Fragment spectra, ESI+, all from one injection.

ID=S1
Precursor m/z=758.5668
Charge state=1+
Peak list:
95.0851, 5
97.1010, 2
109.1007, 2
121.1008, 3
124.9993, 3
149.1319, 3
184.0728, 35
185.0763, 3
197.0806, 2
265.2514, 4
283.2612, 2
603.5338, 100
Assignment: Ion formula C42H81NO8P+; adduct and structure open. Class: Glycerophospholipids. (p = 0.99). tR 7.6 min. Energy setting: 35.
Peaks:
  95.0851: C7H11+
  184.0728: C5H15NO4P+
  603.5338: C39H71O4+

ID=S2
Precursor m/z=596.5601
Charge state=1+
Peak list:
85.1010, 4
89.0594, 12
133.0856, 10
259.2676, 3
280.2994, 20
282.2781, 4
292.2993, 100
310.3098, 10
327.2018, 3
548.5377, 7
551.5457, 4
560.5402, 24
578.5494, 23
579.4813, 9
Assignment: Ion C37H74NO4+, likely [M+H]+ of C37H73NO4; structure open. (p = 0.99). tR 8.3 min. Energy setting: 35.
Peaks:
  280.2994: C19H38N+
  282.2781: C18H36NO+
  292.2993: C20H38N+
  310.3098: C20H40NO+
  548.5377: C36H70NO2+ loss of CH4O2
  560.5402: C37H70NO2+ loss of 2 H2O
  578.5494: C37H72NO3+ loss of H2O

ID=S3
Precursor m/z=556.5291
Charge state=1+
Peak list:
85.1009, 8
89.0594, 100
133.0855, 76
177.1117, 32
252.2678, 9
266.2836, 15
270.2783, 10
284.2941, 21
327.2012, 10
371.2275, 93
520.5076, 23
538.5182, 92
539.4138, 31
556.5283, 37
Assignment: Ion C34H70NO4+, likely [M+H]+ of C34H69NO4; structure open. (p = 0.93). tR 6.8 min. Energy setting: 35.
Peaks:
  85.1009: C6H13+
  252.2678: C17H34N+
  266.2836: C18H36N+
  270.2783: C17H36NO+
  284.2941: C18H38NO+
  520.5076: C34H66NO2+ loss of 2 H2O
  538.5182: C34H68NO3+ loss of H2O
  556.5283: C34H70NO4+ precursor

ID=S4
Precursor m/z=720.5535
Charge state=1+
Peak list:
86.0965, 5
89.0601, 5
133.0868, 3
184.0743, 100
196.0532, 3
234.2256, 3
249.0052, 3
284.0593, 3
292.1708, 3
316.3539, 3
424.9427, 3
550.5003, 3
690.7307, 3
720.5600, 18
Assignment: Ion formula C39H79NO8P+; adduct and structure open. Class: Glycerophospholipids. (p = 0.99). tR 6.7 min. Energy setting: 35.
Peaks:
  86.0965: C5H12N+
  184.0743: C12H10NO+
  720.5600: C39H79NO8P+ precursor

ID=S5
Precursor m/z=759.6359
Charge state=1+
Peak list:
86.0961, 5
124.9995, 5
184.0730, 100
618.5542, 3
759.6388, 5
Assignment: [M+H]+ of SM 38:1;O2, C43H87N2O6P. (p = 1.00). tR 8.3 min. Energy setting: 35.
Peaks:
  86.0961: C5H12N+
  124.9995: C2H6O4P+
  184.0730: C5H15NO4P+
  759.6388: C43H88N2O6P+ precursor

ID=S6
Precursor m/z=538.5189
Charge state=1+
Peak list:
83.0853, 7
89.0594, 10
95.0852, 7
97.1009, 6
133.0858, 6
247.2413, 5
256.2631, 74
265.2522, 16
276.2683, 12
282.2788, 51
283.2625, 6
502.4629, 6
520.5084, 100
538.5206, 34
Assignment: Ion formula C34H68NO3+; adduct and structure open. Class: Sphingolipids. (p = 1.00). tR 6.0 min. Energy setting: 35.
Peaks:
  83.0853: C6H11+
  95.0852: C7H11+
  97.1009: C7H13+
  247.2413: C18H31+
  256.2631: C16H34NO+
  265.2522: C18H33O+
  276.2683: C19H34N+
  282.2788: C18H36NO+
  283.2625: C18H35O2+
  520.5084: C34H66NO2+ loss of H2O
  538.5206: C34H68NO3+ precursor

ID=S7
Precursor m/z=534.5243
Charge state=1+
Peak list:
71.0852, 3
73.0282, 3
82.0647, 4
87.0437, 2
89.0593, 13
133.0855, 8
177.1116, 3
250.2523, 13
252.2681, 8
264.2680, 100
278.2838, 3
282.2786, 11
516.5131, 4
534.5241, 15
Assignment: Ion formula C35H68NO2+; adduct and structure open. Class: Sphingolipids. (p = 1.00). tR 8.1 min. Energy setting: 35.
Peaks:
  250.2523: C17H32N+
  252.2681: C17H34N+
  264.2680: C18H34N+
  282.2786: C18H36NO+
  516.5131: C35H66NO+ loss of H2O
  534.5241: C35H68NO2+ precursor

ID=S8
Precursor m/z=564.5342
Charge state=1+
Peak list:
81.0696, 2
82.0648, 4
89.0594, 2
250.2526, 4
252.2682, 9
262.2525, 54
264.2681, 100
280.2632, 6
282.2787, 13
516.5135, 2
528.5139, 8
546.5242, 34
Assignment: [M+H]+ of Cer 36:2;O2, C36H69NO3 (rule-based lipid annotation). tR 7.8 min. Energy setting: 35.
Peaks:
  250.2526: C17H32N+
  252.2682: C17H34N+
  262.2525: C18H32N+
  264.2681: C18H34N+
  280.2632: C18H34NO+
  282.2787: C18H36NO+
  528.5139: C36H66NO+ loss of 2 H2O
  546.5242: C36H68NO2+ loss of H2O

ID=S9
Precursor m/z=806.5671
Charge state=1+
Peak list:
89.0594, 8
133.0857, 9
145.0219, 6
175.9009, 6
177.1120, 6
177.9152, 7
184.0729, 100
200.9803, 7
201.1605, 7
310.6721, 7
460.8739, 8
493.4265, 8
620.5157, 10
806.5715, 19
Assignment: phosphatidylcholine; PC 38:6; C46H80NO8P; [M+H]+. Sum composition; the individual chains are not resolved. tR 5.8 min. Energy setting: 35.
Peaks:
  184.0729: C5H15NO4P+
  806.5715: C46H81NO8P+ precursor

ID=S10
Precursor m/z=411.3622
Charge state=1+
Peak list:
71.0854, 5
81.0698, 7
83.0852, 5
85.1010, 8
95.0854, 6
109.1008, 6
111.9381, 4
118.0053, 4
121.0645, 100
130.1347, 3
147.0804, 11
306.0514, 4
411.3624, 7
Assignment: Ion formula C29H47O+; adduct and structure open. (p = 1.00). tR 6.5 min. Energy setting: 35.
Chance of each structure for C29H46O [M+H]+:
  stigmast-1,4-dien-3-one, CCC(CCC(C)C1CCC2C3CCC4=CC(=O)C=CC4(C)C3CCC12C)C(C)C, p=0.40
  5DFB5B8A-B23B-476A-A16D-E3081D5A7195, CCC(CCC(C)C1CCC2C3CCC4=CC=CC(=O)C4(C)C3CCC12C)C(C)C, p=0.04
  not listed, p=0.56
Peaks:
  71.0854: C5H11+
  81.0698: C6H9+
  83.0852: C6H11+
  85.1010: C6H13+
  95.0854: C7H11+
  109.1008: C8H13+
  121.0645: C8H9O+
  147.0804: C10H11O+
  411.3624: C29H47O+ precursor

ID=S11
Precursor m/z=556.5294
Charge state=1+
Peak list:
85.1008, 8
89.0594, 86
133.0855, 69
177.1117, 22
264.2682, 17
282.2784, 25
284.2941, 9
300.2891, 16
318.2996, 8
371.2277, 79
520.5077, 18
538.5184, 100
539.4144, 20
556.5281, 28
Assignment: Ion C34H70NO4+, likely [M+H]+ of C34H69NO4; structure open. (p = 0.92). tR 7.2 min. Energy setting: 35.
Peaks:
  85.1008: C6H13+
  264.2682: C18H34N+
  282.2784: C18H36NO+
  284.2941: C18H38NO+
  300.2891: C18H38NO2+
  318.2996: C18H40NO3+
  520.5077: C34H66NO2+ loss of 2 H2O
  538.5184: C34H68NO3+ loss of H2O
  556.5281: C34H70NO4+ precursor

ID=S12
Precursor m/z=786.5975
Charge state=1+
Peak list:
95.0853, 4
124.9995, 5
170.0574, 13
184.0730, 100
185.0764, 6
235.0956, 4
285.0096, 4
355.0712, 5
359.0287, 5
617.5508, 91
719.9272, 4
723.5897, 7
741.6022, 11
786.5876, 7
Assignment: Lipid: PC 36:2 (C44H84NO8P, [M+H]+). tR 8.2 min. Energy setting: 35.
Peaks:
  95.0853: C7H11+
  124.9995: C2H6O4P+
  170.0574: C4H13NO4P+
  184.0730: C5H15NO4P+
  235.0956: C13H15O4+

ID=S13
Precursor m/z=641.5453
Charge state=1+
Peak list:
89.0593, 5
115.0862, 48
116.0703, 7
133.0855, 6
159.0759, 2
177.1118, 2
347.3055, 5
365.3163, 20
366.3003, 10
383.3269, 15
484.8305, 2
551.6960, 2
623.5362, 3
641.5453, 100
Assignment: Ion C37H73N2O6+, likely [M+H]+ of C37H72N2O6; structure open. Class: Carboxylic acids and derivatives. (p = 0.89). tR 5.6 min. Energy setting: 35.
Chance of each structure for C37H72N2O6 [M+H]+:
  CC(C)CCCCCCCCCCCC(CC(=O)NC(CCCN)C(=O)O)OC(=O)CC(O)CCCCCCCCCC(C)C (in silico), p=0.12
  CC(C)CCCCCCCCCCCC(O)CC(=O)NC(CCCN)C(=O)OC(CCCCCCCCCC(C)C)CC(=O)O (in silico), p=0.04
  not listed, p=0.84
Peaks:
  115.0862: C5H11N2O+
  116.0703: C5H10NO2+
  347.3055: C22H39N2O+
  365.3163: C22H41N2O2+
  366.3003: C22H40NO3+
  383.3269: C22H43N2O3+
  623.5362: C37H71N2O5+ loss of H2O
  641.5453: C37H73N2O6+ precursor

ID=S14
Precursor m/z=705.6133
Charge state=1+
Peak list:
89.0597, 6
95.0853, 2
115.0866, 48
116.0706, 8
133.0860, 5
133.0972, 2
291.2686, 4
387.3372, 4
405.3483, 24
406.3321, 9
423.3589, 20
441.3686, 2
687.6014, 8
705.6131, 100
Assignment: Ion C43H81N2O5+, likely [M+H]+ of C43H80N2O5; structure open. Class: Carboxylic acids and derivatives. (p = 0.96). tR 7.9 min. Energy setting: 35.
Chance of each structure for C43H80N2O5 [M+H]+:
  CCCCCCCCC=CCCCCCCCC(=O)OC(CCCCCCCC=CCCCCCCCC)CC(=O)NC(CCCN)C(=O)O (in silico), p=0.19
  CCCCCCCCC=CCCCCCCCC(=O)OC(C=CCCCCCCCC)CCCCCCCCC(=O)NC(CCCN)C(=O)O, p=0.06
  not listed, p=0.75
Peaks:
  95.0853: C7H11+
  115.0866: C5H11N2O+
  116.0706: C5H10NO2+
  387.3372: C25H43N2O+
  441.3686: C25H49N2O4+
  687.6014: C43H79N2O4+ loss of H2O
  705.6131: C43H81N2O5+ precursor

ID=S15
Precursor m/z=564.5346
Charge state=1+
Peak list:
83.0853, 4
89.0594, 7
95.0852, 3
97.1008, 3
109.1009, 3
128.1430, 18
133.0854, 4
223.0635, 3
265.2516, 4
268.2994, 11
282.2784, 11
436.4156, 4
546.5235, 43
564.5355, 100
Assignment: Ion formula C36H70NO3+; adduct and structure open. (p = 0.99). tR 6.3 min. Energy setting: 35.
Peaks:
  83.0853: C6H11+
  95.0852: C7H11+
  97.1008: C7H13+
  109.1009: C8H13+
  128.1430: C8H18N+
  265.2516: C18H33O+
  268.2994: C18H38N+
  282.2784: C18H36NO+
  546.5235: C36H68NO2+ loss of H2O
  564.5355: C36H70NO3+ precursor

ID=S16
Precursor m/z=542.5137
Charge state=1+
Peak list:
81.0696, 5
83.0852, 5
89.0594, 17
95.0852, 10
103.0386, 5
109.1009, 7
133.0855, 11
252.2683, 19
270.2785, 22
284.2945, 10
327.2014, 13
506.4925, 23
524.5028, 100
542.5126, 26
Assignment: Ion C33H68NO4+, likely [M+H]+ of C33H67NO4; structure open. Class: Sphingolipids. (p = 0.94). tR 6.4 min. Energy setting: 35.
Peaks:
  81.0696: C6H9+
  83.0852: C6H11+
  95.0852: C7H11+
  103.0386: C4H7O3+
  109.1009: C8H13+
  252.2683: C17H34N+
  270.2785: C17H36NO+
  284.2945: C18H38NO+
  506.4925: C33H64NO2+ loss of 2 H2O
  524.5028: C33H66NO3+ loss of H2O
  542.5126: C33H68NO4+ precursor

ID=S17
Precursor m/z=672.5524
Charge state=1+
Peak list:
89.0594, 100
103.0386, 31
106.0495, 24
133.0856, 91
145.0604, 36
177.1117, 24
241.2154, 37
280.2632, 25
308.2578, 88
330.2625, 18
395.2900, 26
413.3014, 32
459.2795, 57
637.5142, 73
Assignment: Ion C37H74N3O7+, likely [M+NH4]+ of C37H70N2O7; structure open. Class: Carboxylic acids and derivatives. (p = 0.93). tR 6.4 min. Energy setting: 35.
Chance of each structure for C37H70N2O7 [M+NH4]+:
  CC(C)CCCCCCCCCCCC(=O)OC(CCCCCCCCCCCC(C)C)CC(=O)NCC(=O)NC(CO)C(=O)O, p=0.30
  NAGlySer 15:0/17:0, CCCCCCCCCCCCCCC(=O)OC(CCCCCCCC)CCCCCCCC(=O)NCC(=O)NC(CO)C(=O)O, p=0.05
  not listed, p=0.65
Peaks:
  103.0386: C4H7O3+
  106.0495: C3H8NO3+
  145.0604: C5H9N2O3+
  241.2154: C15H29O2+
  280.2632: C18H34NO+
  308.2578: C19H34NO2+
  330.2625: C18H36NO4+
  413.3014: C22H41N2O5+
  637.5142: C37H69N2O6+ loss of H2O + NH3

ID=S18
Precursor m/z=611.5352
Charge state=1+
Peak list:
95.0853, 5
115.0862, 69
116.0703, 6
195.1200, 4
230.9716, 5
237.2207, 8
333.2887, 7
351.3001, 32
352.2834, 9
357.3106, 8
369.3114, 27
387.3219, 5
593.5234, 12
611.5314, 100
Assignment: Ion C36H71N2O5+, likely [M+H]+ of C36H70N2O5; structure open. Class: Carboxylic acids and derivatives. (p = 0.97). tR 6.2 min. Energy setting: 35.
Chance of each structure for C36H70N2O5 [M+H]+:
  CCCCCCCCCCCCCC(CC(=O)NC(CCCN)C(=O)O)OC(=O)CCCCCCCCCCCC(C)C (in silico), p=0.08
  CCCCCCCCCCCCCCC(=O)OC(CCCCCCCCCCCCC)CC(=O)NC(CCCN)C(=O)O (in silico), p=0.03
  CC(C)CCCCCCCCCCCC(=O)OC(CCCCCCCCCCC(C)C)CC(=O)NC(CCCN)C(=O)O (in silico), p=0.03
  not listed, p=0.86
Peaks:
  95.0853: C7H11+
  115.0862: C5H11N2O+
  116.0703: C5H10NO2+
  237.2207: C16H29O+
  333.2887: C21H37N2O+
  351.3001: C21H39N2O2+
  352.2834: C21H38NO3+
  357.3106: C20H41N2O3+
  369.3114: C21H41N2O3+
  387.3219: C21H43N2O4+
  593.5234: C36H69N2O4+ loss of H2O
  611.5314: C36H71N2O5+ precursor

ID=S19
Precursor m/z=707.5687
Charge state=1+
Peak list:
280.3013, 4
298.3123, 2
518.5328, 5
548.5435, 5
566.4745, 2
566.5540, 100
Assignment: Ion C38H80N2O7P+, likely [M+H]+ of C38H79N2O7P; structure open. Class: Organic phosphoric acids and derivatives. (p = 0.97). tR 6.9 min. Energy setting: 35.

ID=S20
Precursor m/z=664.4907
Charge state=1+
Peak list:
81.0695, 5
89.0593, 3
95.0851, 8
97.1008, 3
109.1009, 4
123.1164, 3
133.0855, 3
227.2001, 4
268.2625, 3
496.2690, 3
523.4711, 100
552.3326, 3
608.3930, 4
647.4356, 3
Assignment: Fragments are those of a phosphatidylethanolamine. Mass fits PE 30:0, C35H70NO8P, as [M+H]+. Only the total of carbons and double bonds is known. tR 6.4 min. Energy setting: 35.
Peaks:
  81.0695: C6H9+
  95.0851: C7H11+
  523.4711: C33H63O4+

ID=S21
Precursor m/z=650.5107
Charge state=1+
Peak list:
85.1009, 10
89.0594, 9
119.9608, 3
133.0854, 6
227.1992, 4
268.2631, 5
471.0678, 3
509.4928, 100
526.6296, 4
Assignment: Ion formula C35H73NO7P+; adduct and structure open. Class: Glycerophospholipids. (p = 0.99). tR 7.1 min. Energy setting: 35.
Peaks:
  85.1009: C6H13+
  268.2631: C17H34NO+
  509.4928: C33H65O3+

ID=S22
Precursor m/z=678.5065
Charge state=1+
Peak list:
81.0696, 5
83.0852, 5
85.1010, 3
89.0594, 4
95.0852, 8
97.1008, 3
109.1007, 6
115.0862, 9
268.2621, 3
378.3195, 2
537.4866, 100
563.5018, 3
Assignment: Level 3: PE 31:0 | C36H72NO8P | [M+H]+. tR 7.0 min. Energy setting: 35.
Peaks:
  81.0696: C6H9+
  83.0852: C6H11+
  95.0852: C7H11+
  109.1007: C8H13+
  537.4866: C34H65O4+

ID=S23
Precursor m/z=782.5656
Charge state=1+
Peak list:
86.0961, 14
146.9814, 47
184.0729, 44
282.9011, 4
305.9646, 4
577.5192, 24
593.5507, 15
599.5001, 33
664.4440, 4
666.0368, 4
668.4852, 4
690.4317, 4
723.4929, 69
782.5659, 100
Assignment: [M+Na]+ of PC 34:1, C42H82NO8P. (p = 0.93). tR 7.4 min. Energy setting: 35.
Peaks:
  86.0961: C5H12N+
  146.9814: C2H5NaO4P+
  577.5192: C37H69O4+
  723.4929: C39H73NaO8P+ loss of C3H9N
  782.5659: C42H82NNaO8P+ precursor

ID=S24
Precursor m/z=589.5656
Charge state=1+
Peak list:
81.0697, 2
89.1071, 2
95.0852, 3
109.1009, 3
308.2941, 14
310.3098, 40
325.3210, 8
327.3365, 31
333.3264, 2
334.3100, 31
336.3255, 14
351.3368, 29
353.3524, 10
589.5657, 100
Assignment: Ion C38H73N2O2+, likely [M+H]+ of C38H72N2O2; structure open. Class: Fatty Acyls. (p = 0.95). tR 7.1 min. Energy setting: 35.
Chance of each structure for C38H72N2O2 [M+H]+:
  CCCCCC=CCC=CCCCCCCCC(=O)NCCCCNC(=O)CCCCCCCCCCCCCCC (in silico), p=0.19
  not listed, p=0.81
Peaks:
  81.0697: C6H9+
  89.1071: C4H13N2+
  95.0852: C7H11+
  109.1009: C8H13+
  308.2941: C20H38NO+
  310.3098: C20H40NO+
  325.3210: C20H41N2O+
  327.3365: C20H43N2O+
  333.3264: C22H41N2+
  334.3100: C22H40NO+
  336.3255: C22H42NO+
  351.3368: C22H43N2O+
  353.3524: C22H45N2O+
  589.5657: C38H73N2O2+ precursor

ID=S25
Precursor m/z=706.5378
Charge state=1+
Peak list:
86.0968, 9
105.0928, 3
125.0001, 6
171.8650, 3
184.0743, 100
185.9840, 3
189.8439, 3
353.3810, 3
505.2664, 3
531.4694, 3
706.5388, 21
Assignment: Ion C38H77NO8P+, likely [M+H]+ of C38H76NO8P; structure open. Class: Glycerophospholipids. (p = 0.94). tR 6.0 min. Energy setting: 35.
Peaks:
  86.0968: C5H12N+
  125.0001: C2H6O4P+
  184.0743: C12H10NO+
  706.5388: C38H77NO8P+ precursor

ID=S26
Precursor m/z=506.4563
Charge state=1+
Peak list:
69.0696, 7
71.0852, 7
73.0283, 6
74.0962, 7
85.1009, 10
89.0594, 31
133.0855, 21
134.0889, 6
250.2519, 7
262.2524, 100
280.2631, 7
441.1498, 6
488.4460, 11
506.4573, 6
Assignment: Ion C32H60NO3+, likely [M+H]+ of C32H59NO3; structure open. (p = 0.93). tR 5.6 min. Energy setting: 35.
Peaks:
  69.0696: C5H9+
  71.0852: C5H11+
  73.0283: C3H5O2+
  74.0962: C4H12N+
  85.1009: C6H13+
  250.2519: C17H32N+
  262.2524: C18H32N+
  280.2631: C18H34NO+
  488.4460: C32H58NO2+ loss of H2O
  506.4573: C32H60NO3+ precursor

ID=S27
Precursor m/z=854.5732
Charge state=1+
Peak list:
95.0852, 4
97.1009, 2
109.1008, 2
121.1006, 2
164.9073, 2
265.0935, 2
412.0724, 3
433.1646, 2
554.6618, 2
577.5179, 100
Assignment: phosphatidylinositol; PI 34:1; C43H81O13P; [M+NH4]+. tR 6.2 min. Energy setting: 35.
Peaks:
  95.0852: C7H11+
  577.5179: C37H69O4+

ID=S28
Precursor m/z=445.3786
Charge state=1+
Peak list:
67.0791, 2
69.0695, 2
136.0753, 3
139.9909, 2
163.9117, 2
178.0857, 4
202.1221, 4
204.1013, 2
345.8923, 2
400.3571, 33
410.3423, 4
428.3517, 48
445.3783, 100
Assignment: C28H49N2O2+ fits the precursor and fragments; [M+H]+ of C28H48N2O2. Structure not assigned. tR 6.4 min. Energy setting: 35.
Peaks:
  136.0753: C8H10NO+
  178.0857: C10H12NO2+
  202.1221: C13H16NO+
  400.3571: C27H46NO+ loss of CH3NO
  428.3517: C28H46NO2+ loss of NH3
  445.3783: C28H49N2O2+ precursor

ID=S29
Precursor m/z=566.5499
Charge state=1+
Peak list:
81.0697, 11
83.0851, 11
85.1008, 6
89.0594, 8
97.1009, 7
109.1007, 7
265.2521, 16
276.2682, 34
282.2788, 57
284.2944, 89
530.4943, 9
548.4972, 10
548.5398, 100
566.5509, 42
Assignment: Ion C36H72NO3+, likely [M+H]+ of C36H71NO3; structure open. (p = 0.95). tR 7.0 min. Energy setting: 35.
Chance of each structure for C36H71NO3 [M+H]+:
  N-stearoyl-3-ketodihydrosphingosine, CCCCCCCCCCCCCCCCCC(=O)NC(CO)C(=O)CCCCCCCCCCCCCCC, p=0.30
  not listed, p=0.70
Peaks:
  81.0697: C6H9+
  83.0851: C6H11+
  85.1008: C6H13+
  97.1009: C7H13+
  109.1007: C8H13+
  265.2521: C18H33O+
  276.2682: C19H34N+
  282.2788: C18H36NO+
  284.2944: C18H38NO+
  548.5398: C36H70NO2+ loss of H2O
  566.5509: C36H72NO3+ precursor

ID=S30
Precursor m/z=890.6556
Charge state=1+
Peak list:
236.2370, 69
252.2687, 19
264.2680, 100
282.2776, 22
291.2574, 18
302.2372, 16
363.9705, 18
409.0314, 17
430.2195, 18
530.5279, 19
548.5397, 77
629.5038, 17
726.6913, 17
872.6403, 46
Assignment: Ion C48H92NO13+, likely [M+H]+ of C48H91NO13; structure open. Class: Sphingolipids. (p = 1.00). tR 7.4 min. Energy setting: 35.
Peaks:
  236.2370: C16H30N+
  252.2687: C17H34N+
  264.2680: C18H34N+
  282.2776: C18H36NO+
  430.2195: C24H32NO6+
  530.5279: C36H68NO+
  548.5397: C36H70NO2+
  872.6403: C48H90NO12+ loss of H2O

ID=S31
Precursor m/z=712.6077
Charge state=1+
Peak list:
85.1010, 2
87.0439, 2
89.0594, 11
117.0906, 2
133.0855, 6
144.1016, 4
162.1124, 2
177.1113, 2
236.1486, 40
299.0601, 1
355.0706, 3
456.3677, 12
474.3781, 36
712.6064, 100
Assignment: Ion C42H82NO7+, likely [M+H]+ of C42H81NO7; structure open. Class: Glycerolipids. (p = 0.94). tR 7.8 min. Energy setting: 35.
Peaks:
  85.1010: C6H13+
  87.0439: C4H7O2+
  117.0906: C6H13O2+
  144.1016: C7H14NO2+
  162.1124: C7H16NO3+
  236.1486: C10H22NO5+
  456.3677: C26H50NO5+
  474.3781: C26H52NO6+
  712.6064: C42H82NO7+ precursor

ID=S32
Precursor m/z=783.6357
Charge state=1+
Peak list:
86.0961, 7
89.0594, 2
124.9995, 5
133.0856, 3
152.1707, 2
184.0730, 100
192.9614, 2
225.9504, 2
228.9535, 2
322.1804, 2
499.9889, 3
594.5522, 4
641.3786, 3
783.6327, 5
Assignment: sphingomyelin; SM 40:3;O2; C45H87N2O6P; [M+H]+. tR 7.5 min. Energy setting: 35.
Peaks:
  86.0961: C5H12N+
  124.9995: C2H6O4P+
  184.0730: C5H15NO4P+
  783.6327: C45H88N2O6P+ precursor

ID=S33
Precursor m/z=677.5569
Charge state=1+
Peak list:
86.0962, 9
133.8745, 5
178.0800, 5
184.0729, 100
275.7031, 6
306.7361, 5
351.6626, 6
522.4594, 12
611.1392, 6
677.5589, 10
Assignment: Level 3: SM 32:0;O2 | C37H77N2O6P | [M+H]+. tR 5.8 min. Energy setting: 35.
Peaks:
  86.0962: C5H12N+
  184.0729: C5H15NO4P+
  677.5589: C37H78N2O6P+ precursor

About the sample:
Sample origin: Homo sapiens
Mass spectrometer: Obitrap ID-X Tribrid
Method: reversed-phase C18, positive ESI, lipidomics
Material: tibial bone
Time: 219 days post-mortem
Decomposition stage: Skeletonised
Clinical group: deceased body donor
Dataset: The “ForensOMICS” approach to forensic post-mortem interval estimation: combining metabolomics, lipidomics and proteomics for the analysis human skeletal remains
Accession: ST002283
